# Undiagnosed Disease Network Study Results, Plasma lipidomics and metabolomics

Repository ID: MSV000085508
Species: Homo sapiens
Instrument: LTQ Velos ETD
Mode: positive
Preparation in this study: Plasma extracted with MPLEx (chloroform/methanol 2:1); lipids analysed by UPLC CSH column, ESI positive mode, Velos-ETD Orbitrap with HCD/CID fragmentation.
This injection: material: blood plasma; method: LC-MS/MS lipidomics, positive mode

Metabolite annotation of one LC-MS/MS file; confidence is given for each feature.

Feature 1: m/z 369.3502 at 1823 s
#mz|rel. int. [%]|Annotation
109.1009|6|C8H13+
135.1166|9|C10H15+
147.1167|11|C11H15+
149.1323|7|C11H17+
161.1323|14|C12H17+
175.1479|7|C13H19+
189.1635|5|C14H21+
215.1791|5|C16H23+
243.2102|6|C18H27+
369.3509|100|C27H45+ precursor
Assignment: The ion is C27H45+. Class: Steroids and steroid derivatives. Confidence 1.00.

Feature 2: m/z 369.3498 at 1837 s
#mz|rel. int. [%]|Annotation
109.1008|6|C8H13+
135.1166|9|C10H15+
147.1167|10|C11H15+
149.1322|5|C11H17+
161.1322|12|C12H17+
175.1479|6|C13H19+
243.2104|6|C18H27+
259.2416|5|C19H31+
327.0770|6|
369.3508|100|C27H45+ precursor
Assignment: The ion is C27H45+. Class: Steroids and steroid derivatives. Confidence 1.00.

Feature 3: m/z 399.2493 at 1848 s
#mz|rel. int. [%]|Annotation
98.9837|10|H4O4P+
101.0956|13|C6H13O+
143.0101|19|C2H8O5P+
199.0724|100|C6H16O5P+
213.0540|11|
267.1195|6|
296.2940|7|
299.1611|21|C12H28O6P+
353.3186|5|
381.3144|10|
Assignment: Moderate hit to Tri(butoxyethyl)phosphate, CCCCOCCOP(=O)(OCCOCCCC)OCCOCCCC; C18H39O7P as [M+H]+. The formula is firmer than the structure.

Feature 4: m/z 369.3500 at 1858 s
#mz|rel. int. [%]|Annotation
135.1166|5|C10H15+
147.1167|6|C11H15+
149.1322|3|C11H17+
161.1322|8|C12H17+
175.1479|4|C13H19+
243.2102|4|C18H27+
257.2261|3|C19H29+
259.2416|3|C19H31+
327.0774|4|
369.3507|100|C27H45+ precursor
Assignment: The ion is C27H45+. Confidence 1.00.

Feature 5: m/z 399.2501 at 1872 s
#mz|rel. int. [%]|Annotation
98.9838|8|H4O4P+
101.0956|12|C6H13O+
124.9994|6|C2H6O4P+
143.0101|21|C2H8O5P+
199.0725|100|C6H16O5P+
213.0542|12|
267.1199|5|
296.2942|7|
299.1613|22|C12H28O6P+
381.3144|8|
Assignment: Formula C18H39O7P, ion [M+H]+. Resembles Tri(butoxyethyl)phosphate (P(=O)(OCCOCCCC)(OCCOCCCC)OCCOCCCC) but not peak for peak; possibly an isomer.

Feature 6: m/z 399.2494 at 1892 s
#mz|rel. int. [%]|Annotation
98.9838|8|
101.0957|13|
124.9995|6|C2H6O4P+
143.0102|20|C2H8O5P+
199.0726|100|C6H16O5P+
213.0542|13|
267.1200|6|
296.2937|6|
299.1613|20|C12H28O6P+
381.3147|8|
Assignment: Level 3: C18H39O7P | [M+H]+ | Tri(butoxyethyl)phosphate or isomer | CCCCOCCOP(=O)(OCCOCCCC)OCCOCCCC

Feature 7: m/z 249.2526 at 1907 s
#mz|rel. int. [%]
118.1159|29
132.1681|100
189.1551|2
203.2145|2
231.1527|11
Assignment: No annotation.

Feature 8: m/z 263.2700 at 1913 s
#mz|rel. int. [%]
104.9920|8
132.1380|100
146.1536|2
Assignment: Unknown.

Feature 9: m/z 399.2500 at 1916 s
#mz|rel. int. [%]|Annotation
98.9837|5|H4O4P+
101.0956|9|C6H13O+
143.0100|14|C2H8O5P+
199.0724|100|C6H16O5P+
213.0542|7|
243.0983|5|C8H20O6P+
296.2939|5|
299.1610|33|C12H28O6P+
353.3188|4|
381.3142|7|
Assignment: Level 3: C18H39O7P | [M+H]+ | Tri(butoxyethyl)phosphate or isomer | CCCCOCCOP(=O)(OCCOCCCC)OCCOCCCC

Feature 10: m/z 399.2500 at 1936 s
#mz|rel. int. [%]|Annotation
98.9837|4|H4O4P+
101.0956|9|C6H13O+
143.0101|15|C2H8O5P+
199.0725|100|C6H16O5P+
213.0541|8|
243.0989|4|C8H20O6P+
267.1199|4|
296.2939|5|
299.1612|29|C12H28O6P+
381.3142|7|
Assignment: Formula C18H39O7P, ion [M+H]+. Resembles Tri(butoxyethyl)phosphate (CCCCOCCOP(=O)(OCCOCCCC)OCCOCCCC) but not peak for peak; possibly an isomer.

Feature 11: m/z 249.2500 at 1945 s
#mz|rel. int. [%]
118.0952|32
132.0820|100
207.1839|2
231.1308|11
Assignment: Unassigned.

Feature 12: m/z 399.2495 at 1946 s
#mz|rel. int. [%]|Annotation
98.9836|8|H4O4P+
101.0957|13|C6H13O+
124.9995|6|C2H6O4P+
143.0100|20|C2H8O5P+
199.0724|100|C6H16O5P+
213.0541|16|
267.1197|6|
296.2938|6|
299.1610|24|C12H28O6P+
381.3142|9|
Assignment: Tentative: Tri(butoxyethyl)phosphate (C18H39O7P, [M+H]+), CCCCOCCOP(=O)(OCCOCCCC)OCCOCCCC, or a close isomer.

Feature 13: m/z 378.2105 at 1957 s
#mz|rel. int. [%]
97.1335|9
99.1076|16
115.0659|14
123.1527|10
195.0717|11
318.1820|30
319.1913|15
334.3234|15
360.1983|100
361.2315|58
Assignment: Unassigned.

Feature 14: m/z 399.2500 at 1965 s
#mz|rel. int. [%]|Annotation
98.9837|6|H4O4P+
101.0957|10|C6H13O+
143.0101|14|C2H8O5P+
199.0725|100|C6H16O5P+
213.0541|8|
243.0990|4|C8H20O6P+
296.2940|4|
299.1612|31|C12H28O6P+
353.3192|4|
381.3145|6|
Assignment: Formula C18H39O7P, ion [M+H]+. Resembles Tri(butoxyethyl)phosphate (CCCCOCCOP(=O)(OCCOCCCC)OCCOCCCC) but not peak for peak; possibly an isomer.

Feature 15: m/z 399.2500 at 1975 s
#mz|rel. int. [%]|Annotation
98.9836|6|H4O4P+
101.0956|11|C6H13O+
143.0101|14|C2H8O5P+
199.0724|100|C6H16O5P+
213.0542|9|
243.0983|5|C8H20O6P+
267.1197|4|
296.2936|5|
299.1611|29|C12H28O6P+
381.3141|6|
Assignment: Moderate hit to Tri(butoxyethyl)phosphate, CCCCOCCOP(=O)(OCCOCCCC)OCCOCCCC; C18H39O7P as [M+H]+. The formula is firmer than the structure.

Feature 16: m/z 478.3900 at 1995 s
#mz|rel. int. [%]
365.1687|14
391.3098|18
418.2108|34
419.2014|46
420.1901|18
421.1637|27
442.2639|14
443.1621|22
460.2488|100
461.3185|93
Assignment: No confident match or formula.

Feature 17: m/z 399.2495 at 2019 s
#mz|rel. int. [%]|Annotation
98.9837|8|H4O4P+
101.0956|12|C6H13O+
124.9994|6|C2H6O4P+
143.0099|20|C2H8O5P+
199.0724|100|C6H16O5P+
213.0540|14|
267.1195|6|
296.2936|7|
299.1609|21|C12H28O6P+
381.3136|8|
Assignment: Level 3: C18H39O7P | [M+H]+ | Tri(butoxyethyl)phosphate or isomer | CCCCOCCOP(=O)(OCCOCCCC)OCCOCCCC

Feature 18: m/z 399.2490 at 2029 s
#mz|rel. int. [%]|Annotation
98.9837|10|H4O4P+
101.0957|14|C6H13O+
124.9994|5|C2H6O4P+
143.0101|19|C2H8O5P+
199.0725|100|C6H16O5P+
213.0542|14|
267.1196|6|
296.2943|6|
299.1610|22|C12H28O6P+
381.3146|8|
Assignment: C18H39O7P, [M+H]+: Tri(butoxyethyl)phosphate or an isomer (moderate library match). CCCCOCCOP(=O)(OCCOCCCC)OCCOCCCC

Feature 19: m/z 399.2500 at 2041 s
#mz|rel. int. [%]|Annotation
98.9837|5|H4O4P+
101.0956|10|C6H13O+
143.0100|14|C2H8O5P+
199.0724|100|C6H16O5P+
213.0541|6|
243.0988|4|C8H20O6P+
267.1194|4|
296.2937|5|
299.1611|33|C12H28O6P+
381.3142|6|
Assignment: Tentative: Tri(butoxyethyl)phosphate (C18H39O7P, [M+H]+), CCCCOCCOP(=O)(OCCOCCCC)OCCOCCCC, or a close isomer.
